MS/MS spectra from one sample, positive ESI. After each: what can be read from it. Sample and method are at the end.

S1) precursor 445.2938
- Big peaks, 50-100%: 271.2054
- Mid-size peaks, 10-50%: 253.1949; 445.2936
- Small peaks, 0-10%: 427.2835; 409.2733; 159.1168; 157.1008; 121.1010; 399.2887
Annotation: Ion C27H41O5+, likely [M+H]+ of C27H40O5; structure open. Class: Steroids and steroid derivatives. It comes off at 3.7 min.
Fragment ions: 253.1949 C19H25+ (C8H16O5 lost); 271.2054 C19H27O+ (C8H14O4 lost); 427.2835 C27H39O4+ (H2O lost); 445.2936 C27H41O5+ precursor

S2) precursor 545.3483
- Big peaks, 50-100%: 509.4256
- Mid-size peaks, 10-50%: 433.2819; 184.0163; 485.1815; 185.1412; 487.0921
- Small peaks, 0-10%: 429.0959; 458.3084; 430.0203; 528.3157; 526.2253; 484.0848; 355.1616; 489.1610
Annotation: No confident match or formula. It comes off at 5.7 min.

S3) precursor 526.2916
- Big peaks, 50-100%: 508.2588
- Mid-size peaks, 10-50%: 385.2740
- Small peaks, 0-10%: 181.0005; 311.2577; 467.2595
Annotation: LPE 22:6, C27H44NO7P, [M+H]+; lysophosphatidylethanolamine by its class-specific fragments. It comes off at 6.7 min.
Fragment ions: 385.2740 C25H37O3+ (C2H8NO4P lost); 508.2588 C27H41O7P+•

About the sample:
Species: Homo sapiens
MS platform: LTQ Velos ETD
Preparation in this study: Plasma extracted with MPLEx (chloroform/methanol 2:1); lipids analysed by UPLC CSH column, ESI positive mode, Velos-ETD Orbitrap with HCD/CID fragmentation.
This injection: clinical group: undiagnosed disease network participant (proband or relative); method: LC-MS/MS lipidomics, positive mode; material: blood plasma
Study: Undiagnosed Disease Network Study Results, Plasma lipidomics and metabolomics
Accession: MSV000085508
